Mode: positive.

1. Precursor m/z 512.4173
89.0598   76.6 "C4H9O2+"; 108.0793   5.8; 133.0860   100.0 "C6H13O3+"; 135.9975   6.2; 177.1123   27.3 "C8H17O4+"; 239.1499   10.8 "C10H23O6+"; 243.9942   5.5; 256.2640   25.0 "C16H34NO+"; 283.2648   8.0; 327.2017   84.7 "C14H31O8+"
Interpretation: Ion formula C26H58NO8+; adduct and structure open. Likely class: Organooxygen compounds. Estimated probability 0.99.

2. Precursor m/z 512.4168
59.9926   5.0; 89.0599   83.6 "C4H9O2+"; 133.0860   100.0 "C6H13O3+"; 177.1122   29.3 "C8H17O4+"; 256.2634   9.0 "C16H34NO+"; 268.0020   5.5; 283.1761   6.9 "C12H27O7+"; 283.2650   10.5; 327.2016   76.7 "C14H31O8+"; 353.1381   5.5; 464.1134   6.1
Interpretation: C26H58NO8+; most likely C26H54O8 as [M+NH4]+. No structure assigned. Likely class: Organooxygen compounds. Estimated probability 0.95.
Ranked candidates for C26H54O8 [M+NH4]+: Dodecylheptaglycol, CCCCCCCCCCCCOCCOCCOCCOCCOCCOCCOCCO 0.30; CCCCCCCCCCC(C)OCCOCCOCCOCCOCCOCCOCCO (in silico) 0.05; not listed 0.65

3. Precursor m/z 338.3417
69.0702   13.6 "C5H9+"; 71.0857   7.2 "C5H11+"; 81.0702   16.1 "C6H9+"; 83.0857   23.5 "C6H11+"; 85.1012   8.3 "C6H13+"; 95.0855   8.1 "C7H11+"; 97.1014   25.2 "C7H13+"; 109.1014   7.0 "C8H13+"; 111.1172   17.7 "C8H15+"; 114.0916   7.8 "C6H12NO+"; 123.1173   5.4 "C9H15+"; 128.1076   5.6 "C7H14NO+"; 135.1170   8.2 "C10H15+"; 149.1332   5.4 "C11H17+"; 163.1488   7.5 "C12H19+"; 303.3050   28.6 "C22H39+"; 321.3162   37.3 "C22H41O+"; 338.3417   100.0 "C22H44NO+ precursor"
Interpretation: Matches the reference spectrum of FA 22:1 amide: C22H43NO, ion [M+H]+. Compound class: fatty acid amide.

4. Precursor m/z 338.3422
57.0703   11.9 "C4H9+"; 69.0700   7.4 "C5H9+"; 71.0857   5.7 "C5H11+"; 81.0699   12.5 "C6H9+"; 83.0857   22.3 "C6H11+"; 85.1011   7.0 "C6H13+"; 95.0858   12.5 "C7H11+"; 97.1013   27.2 "C7H13+"; 109.1016   10.2 "C8H13+"; 111.1169   13.9 "C8H15+"; 114.0918   13.7 "C6H12NO+"; 128.1075   6.5 "C7H14NO+"; 135.1170   13.5 "C10H15+"; 139.1118   5.4 "C9H15O+"; 149.1326   17.1 "C11H17+"; 303.3058   28.2 "C22H39+"; 321.3152   35.1 "C22H41O+"; 338.3419   100.0 "C22H44NO+ precursor"
Interpretation: C22H44NO+; most likely C22H43NO as [M+H]+. No structure assigned. Likely class: Fatty Acyls. Estimated probability 0.97.

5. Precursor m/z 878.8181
85.1015   5.7 "C6H13+"; 88.1124   4.6 "C5H14N+"; 95.0852   4.6 "C7H11+"; 97.1014   6.7 "C7H13+"; 109.1012   5.6 "C8H13+"; 142.0259   5.5; 265.2531   6.0 "C18H33O+"; 349.2137   4.8; 350.7873   7.1; 437.5104   5.3 "C31H65+"; 469.7634   6.1; 577.5201   100.0 "C37H69O4+"; 578.5185   6.6; 579.5364   88.3 "C37H71O4+"; 605.5515   79.2 "C39H73O4+"
Interpretation: triacylglycerol; TG 52:1; C55H104O6; [M+NH4]+.

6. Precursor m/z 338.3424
57.0703   15.5 "C4H9+"; 67.0545   7.0 "C5H7+"; 69.0701   8.3 "C5H9+"; 71.0858   7.9 "C5H11+"; 81.0699   8.9 "C6H9+"; 83.0856   24.2 "C6H11+"; 95.0856   9.8 "C7H11+"; 97.1012   29.1 "C7H13+"; 100.0758   6.2 "C5H10NO+"; 109.1013   10.0 "C8H13+"; 111.1171   7.4 "C8H15+"; 114.0912   7.6 "C6H12NO+"; 121.1014   7.5 "C9H13+"; 135.1167   8.6 "C10H15+"; 149.1329   6.9 "C11H17+"; 303.3055   38.3 "C22H39+"; 321.3156   46.2 "C22H41O+"; 338.3416   100.0 "C22H44NO+ precursor"
Interpretation: Lipid FA 22:1 amide (C22H43NO, [M+H]+); chains and positions are not fixed. Estimated probability 0.98.

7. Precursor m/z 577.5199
52.8945   5.9; 57.0703   11.8 "C4H9+"; 67.0543   11.2 "C5H7+"; 68.9603   5.8; 69.0702   6.0 "C5H9+"; 71.0858   9.7 "C5H11+"; 81.0701   13.7 "C6H9+"; 83.0856   5.9 "C6H11+"; 85.1011   10.4 "C6H13+"; 95.0857   25.5 "C7H11+"; 109.1013   11.0 "C8H13+"; 121.1013   8.2 "C9H13+"; 265.2528   7.3 "C18H33O+"; 303.2354   7.0; 468.3776   7.3; 549.3068   8.1; 577.5181   100.0 "C37H69O4+ precursor"
Interpretation: Ion formula C37H69O4+; adduct and structure open. Likely class: Glycerolipids. Estimated probability 0.90.

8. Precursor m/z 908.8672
77.9272   20.3; 236.9825   17.4; 607.5629   100.0; 635.5964   94.2 "C41H79O4+"; 663.6275   37.2 "C43H83O4+"; 805.2471   20.3
Interpretation: triacylglycerol; TG 54:0; C57H110O6; [M+NH4]+.

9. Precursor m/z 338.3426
57.0704   7.0 "C4H9+"; 69.0702   8.0 "C5H9+"; 71.0858   7.7 "C5H11+"; 81.0702   14.0 "C6H9+"; 83.0856   19.2 "C6H11+"; 85.1015   5.8 "C6H13+"; 95.0859   13.3 "C7H11+"; 97.1012   25.7 "C7H13+"; 109.1013   14.7 "C8H13+"; 111.1174   17.7 "C8H15+"; 114.0914   4.6 "C6H12NO+"; 121.1014   8.4 "C9H13+"; 128.1073   6.1 "C7H14NO+"; 135.1173   8.5 "C10H15+"; 149.1325   7.8 "C11H17+"; 303.3049   34.4 "C22H39+"; 321.3174   26.8; 338.3422   100.0 "C22H44NO+ precursor"
Interpretation: Lipid FA 22:1 amide (C22H43NO, [M+H]+); chains and positions are not fixed. Estimated probability 0.98.

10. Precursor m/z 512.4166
89.0598   75.0 "C4H9O2+"; 125.1339   4.5; 133.0862   100.0 "C6H13O3+"; 177.1127   40.3 "C8H17O4+"; 256.2647   18.9 "C16H34NO+"; 283.2640   8.8; 311.2961   7.1; 327.2015   79.5 "C14H31O8+"
Interpretation: C26H58NO8+; most likely C26H54O8 as [M+NH4]+. No structure assigned. Likely class: Organooxygen compounds. Estimated probability 0.95.
Ranked candidates for C26H54O8 [M+NH4]+: Dodecylheptaglycol, CCCCCCCCCCCCOCCOCCOCCOCCOCCOCCOCCO 0.30; CCCCCCCCCCC(C)OCCOCCOCCOCCOCCOCCOCCO (in silico) 0.05; not listed 0.65

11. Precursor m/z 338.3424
57.0702   5.9 "C4H9+"; 60.0812   4.9 "C3H10N+"; 69.0701   15.1 "C5H9+"; 81.0700   8.8 "C6H9+"; 83.0857   19.6 "C6H11+"; 85.1013   5.0 "C6H13+"; 95.0857   8.5 "C7H11+"; 97.1013   19.9 "C7H13+"; 109.1013   14.7 "C8H13+"; 111.1172   7.6 "C8H15+"; 123.1167   4.6 "C9H15+"; 135.1169   17.0 "C10H15+"; 149.1329   13.8 "C11H17+"; 156.1377   5.9 "C9H18NO+"; 163.1481   5.2 "C12H19+"; 303.3057   31.7 "C22H39+"; 321.3157   30.2 "C22H41O+"; 338.3420   100.0 "C22H44NO+ precursor"
Interpretation: C22H44NO+; most likely C22H43NO as [M+H]+. No structure assigned. Estimated probability 0.96.

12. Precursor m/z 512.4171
64.9335   4.5; 89.0598   71.7 "C4H9O2+"; 133.0861   100.0 "C6H13O3+"; 177.1127   26.5 "C8H17O4+"; 221.1385   7.5 "C10H21O5+"; 256.2616   15.7; 283.1751   5.9 "C12H27O7+"; 327.2016   75.6 "C14H31O8+"; 373.8864   5.5; 408.3728   5.4
Interpretation: C26H58NO8+; most likely C26H54O8 as [M+NH4]+. No structure assigned. Likely class: Organooxygen compounds. Estimated probability 0.95.
Ranked candidates for C26H54O8 [M+NH4]+: Dodecylheptaglycol, CCCCCCCCCCCCOCCOCCOCCOCCOCCOCCOCCO 0.30; CCCCCCCCCCC(C)OCCOCCOCCOCCOCCOCCOCCO (in silico) 0.05; not listed 0.65

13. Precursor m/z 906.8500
88.1123   98.2; 95.0862   13.0 "C7H11+"; 142.1350   12.9; 326.6512   16.6; 605.5495   100.0 "C39H73O4+"; 607.5655   86.6 "C39H75O4+"; 633.5837   18.5 "C41H77O4+"; 880.7028   16.3
Interpretation: Ion formula C57H112NO6+; adduct and structure open. Likely class: Glycerolipids. Estimated probability 1.00.

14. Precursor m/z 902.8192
81.0701   6.5 "C6H9+"; 83.0857   6.2 "C6H11+"; 95.0857   10.9 "C7H11+"; 109.1015   8.9 "C8H13+"; 121.1014   6.6 "C9H13+"; 123.1168   5.2 "C9H15+"; 265.2525   12.9 "C18H33O+"; 313.2753   4.9 "C19H37O3+"; 339.2902   5.8 "C21H39O3+"; 551.5047   12.3 "C35H67O4+"; 575.5066   5.4 "C37H67O4+"; 577.5204   17.2 "C37H69O4+"; 579.5346   5.7 "C37H71O4+"; 601.5220   13.0 "C39H69O4+"; 603.5356   100.0 "C39H71O4+"; 605.5518   18.5 "C39H73O4+"; 629.5519   20.8 "C41H73O4+"; 631.5629   6.3
Interpretation: triacylglycerol; TG 54:3; C57H104O6; [M+NH4]+. Sum composition; the individual chains are not resolved.

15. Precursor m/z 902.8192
95.8875   5.7; 121.1018   5.3 "C9H13+"; 133.0464   5.2; 220.1795   4.7; 425.8097   7.2; 579.5358   8.9 "C37H71O4+"; 603.5356   100.0 "C39H71O4+"; 740.5909   6.6
Interpretation: [M+NH4]+ of TG 54:3, C57H104O6 (rule-based lipid annotation).

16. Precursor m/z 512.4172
50.9489   3.2; 80.9670   4.0; 89.0598   61.9 "C4H9O2+"; 120.9395   4.7; 133.0862   100.0 "C6H13O3+"; 144.0508   4.7; 177.1119   30.6 "C8H17O4+"; 236.8517   5.3; 256.2638   8.8 "C16H34NO+"; 312.9114   4.9; 327.2018   68.8 "C14H31O8+"
Interpretation: C26H58NO8+; most likely C26H54O8 as [M+NH4]+. No structure assigned. Estimated probability 0.95.
Ranked candidates for C26H54O8 [M+NH4]+: Dodecylheptaglycol, CCCCCCCCCCCCOCCOCCOCCOCCOCCOCCOCCO 0.30; CCCCCCCCCCC(C)OCCOCCOCCOCCOCCOCCOCCO (in silico) 0.05; not listed 0.65

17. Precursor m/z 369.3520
81.0700   9.8 "C6H9+"; 95.0858   11.8 "C7H11+"; 97.1012   6.0 "C7H13+"; 109.1014   14.4 "C8H13+"; 123.1169   6.4 "C9H15+"; 135.1169   15.9 "C10H15+"; 147.1169   19.6 "C11H15+"; 149.1327   12.5 "C11H17+"; 161.1326   25.2 "C12H17+"; 163.1479   5.9 "C12H19+"; 175.1485   13.3 "C13H19+"; 189.1642   7.0 "C14H21+"; 203.1792   7.1 "C15H23+"; 215.1795   6.6 "C16H23+"; 233.2263   5.6 "C17H29+"; 243.2109   8.6 "C18H27+"; 259.2422   6.9 "C19H31+"; 369.3518   100.0 "C27H45+ precursor"
Interpretation: Ion formula C27H45+; adduct and structure open. Likely class: Steroids and steroid derivatives. Estimated probability 1.00.

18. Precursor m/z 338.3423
57.0703   19.4 "C4H9+"; 69.0700   14.0 "C5H9+"; 81.0700   7.5 "C6H9+"; 83.0857   17.7 "C6H11+"; 95.0858   15.0 "C7H11+"; 97.1012   30.6 "C7H13+"; 109.1016   14.8 "C8H13+"; 111.1170   14.1 "C8H15+"; 114.0914   8.0 "C6H12NO+"; 121.1014   8.0 "C9H13+"; 125.1326   7.1 "C9H17+"; 128.1071   15.1 "C7H14NO+"; 135.1171   6.4 "C10H15+"; 149.1320   7.0 "C11H17+"; 163.1483   6.9 "C12H19+"; 303.3041   32.7 "C22H39+"; 321.3156   41.4 "C22H41O+"; 338.3421   100.0 "C22H44NO+ precursor"
Interpretation: C22H43NO, [M+H]+: FA 22:1 amide or an isomer (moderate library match).

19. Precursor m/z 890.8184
83.0860   5.6 "C6H11+"; 95.0856   5.4 "C7H11+"; 97.1014   5.7 "C7H13+"; 99.9063   4.9; 169.8892   4.6; 272.2029   4.7; 415.2508   5.1; 591.5371   100.0 "C38H71O4+"; 603.5354   37.5 "C39H71O4+"; 617.5521   7.9 "C40H73O4+"
Interpretation: Lipid: TG 53:2 (C56H104O6, [M+NH4]+).

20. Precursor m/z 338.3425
57.0703   18.5 "C4H9+"; 69.0701   17.1 "C5H9+"; 71.0857   8.0 "C5H11+"; 81.0699   17.6 "C6H9+"; 83.0857   22.9 "C6H11+"; 95.0861   10.0 "C7H11+"; 97.1014   22.4 "C7H13+"; 100.0756   5.4 "C5H10NO+"; 109.1012   7.3 "C8H13+"; 111.0814   6.0 "C7H11O+"; 111.1171   16.9 "C8H15+"; 114.0915   19.7 "C6H12NO+"; 123.1172   7.7 "C9H15+"; 135.1167   7.5 "C10H15+"; 149.1326   9.2 "C11H17+"; 303.3045   25.6 "C22H39+"; 321.3153   39.4 "C22H41O+"; 338.3421   100.0 "C22H44NO+ precursor"
Interpretation: C22H44NO+; most likely C22H43NO as [M+H]+. No structure assigned. Likely class: Fatty Acyls. Estimated probability 0.97.

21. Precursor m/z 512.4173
89.0599   93.2 "C4H9O2+"; 96.9734   6.1; 133.0861   100.0 "C6H13O3+"; 165.7958   6.9; 177.1119   46.4 "C8H17O4+"; 192.9726   6.6; 256.2626   13.7; 283.2642   9.9; 327.2014   99.0 "C14H31O8+"
Interpretation: C26H58NO8+; most likely C26H54O8 as [M+NH4]+. No structure assigned. Likely class: Organooxygen compounds. Estimated probability 0.95.
Ranked candidates for C26H54O8 [M+NH4]+: Dodecylheptaglycol, CCCCCCCCCCCCOCCOCCOCCOCCOCCOCCOCCO 0.30; CCCCCCCCCCC(C)OCCOCCOCCOCCOCCOCCOCCO (in silico) 0.05; not listed 0.65

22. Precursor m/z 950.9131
88.1124   100.0; 182.1186   10.7 "C10H16NO2+"; 368.3868   9.9; 457.2765   10.6; 738.0366   11.2
Interpretation: Ion formula C60H120NO6+; adduct and structure open. Estimated probability 0.92.

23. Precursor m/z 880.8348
71.0859   3.1; 83.0856   3.6; 88.1123   6.1 "C5H14N+"; 95.0857   4.5 "C7H11+"; 97.1013   3.2; 99.1174   3.0; 109.1016   2.9; 199.2538   3.0; 239.2365   5.3 "C16H31O+"; 267.2682   5.5 "C18H35O+"; 272.8816   3.0; 579.5353   100.0 "C37H71O4+"; 607.5671   50.0 "C39H75O4+"
Interpretation: [M+NH4]+ of TG 52:0, C55H106O6 (rule-based lipid annotation).

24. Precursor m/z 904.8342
71.0858   2.9; 81.0700   4.6 "C6H9+"; 83.0858   4.7 "C6H11+"; 88.1122   4.0 "C5H14N+"; 95.0858   9.7 "C7H11+"; 97.1014   4.4 "C7H13+"; 109.1015   3.2; 123.1172   3.6; 219.9724   2.7; 247.2445   2.7; 265.2523   10.8 "C18H33O+"; 461.4757   2.8; 577.5192   34.8 "C37H69O4+"; 603.5363   32.4 "C39H71O4+"; 605.4606   4.7; 605.5508   100.0 "C39H73O4+"; 614.6136   2.6; 631.5720   29.0
Interpretation: [M+NH4]+ of TG 54:2, C57H106O6 (rule-based lipid annotation).

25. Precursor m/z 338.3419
57.0703   7.7 "C4H9+"; 67.0546   4.8 "C5H7+"; 69.0701   6.1 "C5H9+"; 71.0857   8.7 "C5H11+"; 81.0702   5.8 "C6H9+"; 83.0857   23.1 "C6H11+"; 95.0856   13.3 "C7H11+"; 97.1012   18.5 "C7H13+"; 109.1015   8.2 "C8H13+"; 111.1171   7.0 "C8H15+"; 114.0913   6.6 "C6H12NO+"; 123.1160   10.5; 125.1327   7.7 "C9H17+"; 135.1170   23.4 "C10H15+"; 149.1332   6.3 "C11H17+"; 303.3035   25.8; 321.3161   35.7 "C22H41O+"; 338.3417   100.0 "C22H44NO+ precursor"
Interpretation: C22H44NO+; most likely C22H43NO as [M+H]+. No structure assigned. Likely class: Fatty Acyls. Estimated probability 0.96.

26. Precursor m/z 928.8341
81.0702   20.7 "C6H9+"; 83.0857   15.8 "C6H11+"; 95.0856   23.9 "C7H11+"; 109.1015   22.3 "C8H13+"; 121.1014   22.0 "C9H13+"; 123.1168   15.5 "C9H15+"; 149.1326   14.8 "C11H17+"; 271.2415   23.3 "C20H31+"; 339.2901   33.5 "C21H39O3+"; 341.3054   20.4 "C21H41O3+"; 577.5208   53.5 "C37H69O4+"; 601.5167   19.1; 603.5367   25.5 "C39H71O4+"; 605.5513   100.0 "C39H73O4+"; 627.5363   31.2 "C41H71O4+"; 629.5495   71.2 "C41H73O4+"; 631.5658   16.0 "C41H75O4+"; 655.5714   26.7
Interpretation: triacylglycerol; TG 56:4; C59H106O6; [M+NH4]+.

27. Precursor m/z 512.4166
89.0599   72.9 "C4H9O2+"; 94.0155   5.3; 133.0862   100.0 "C6H13O3+"; 148.0030   5.4; 177.1124   42.4 "C8H17O4+"; 221.1386   9.9 "C10H21O5+"; 256.2647   6.8 "C16H34NO+"; 327.2014   74.3 "C14H31O8+"
Interpretation: C26H58NO8+; most likely C26H54O8 as [M+NH4]+. No structure assigned. Estimated probability 0.95.
Ranked candidates for C26H54O8 [M+NH4]+: Dodecylheptaglycol, CCCCCCCCCCCCOCCOCCOCCOCCOCCOCCOCCO 0.30; CCCCCCCCCCC(C)OCCOCCOCCOCCOCCOCCOCCO (in silico) 0.05; not listed 0.65

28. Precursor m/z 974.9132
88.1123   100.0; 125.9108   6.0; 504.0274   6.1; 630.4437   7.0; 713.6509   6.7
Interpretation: Ion formula C62H120NO6+; adduct and structure open. Likely class: Glycerolipids. Estimated probability 0.91.

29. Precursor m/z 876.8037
71.0858   5.0 "C5H11+"; 81.0701   7.0 "C6H9+"; 83.0858   6.6 "C6H11+"; 95.0858   8.7 "C7H11+"; 97.1016   5.6 "C7H13+"; 109.1015   7.6 "C8H13+"; 121.1014   5.1 "C9H13+"; 135.1170   5.0 "C10H15+"; 265.2524   9.8 "C18H33O+"; 313.2745   5.9 "C19H37O3+"; 339.2891   5.8 "C21H39O3+"; 551.5034   6.2 "C35H67O4+"; 575.5046   15.0 "C37H67O4+"; 577.5201   100.0 "C37H69O4+"; 578.5223   4.8; 579.5346   9.5 "C37H71O4+"; 603.5355   36.9 "C39H71O4+"; 605.5518   20.4 "C39H73O4+"
Interpretation: Level 3: TG 52:2 | C55H102O6 | [M+NH4]+.

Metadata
Species: Homo sapiens
Mass spectrometer: Thermo Q Exactive Orbitrap
Preparation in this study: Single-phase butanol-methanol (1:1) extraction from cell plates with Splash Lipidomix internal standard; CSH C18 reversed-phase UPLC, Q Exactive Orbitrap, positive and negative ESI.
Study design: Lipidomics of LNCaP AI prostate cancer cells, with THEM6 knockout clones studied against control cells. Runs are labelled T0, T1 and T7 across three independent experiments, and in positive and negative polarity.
Sample metadata: method: positive polarity, reversed-phase C18; strain: LNCaP AI; material: LNCaP AI cells; extract: butanol-methanol (1:1)
Title: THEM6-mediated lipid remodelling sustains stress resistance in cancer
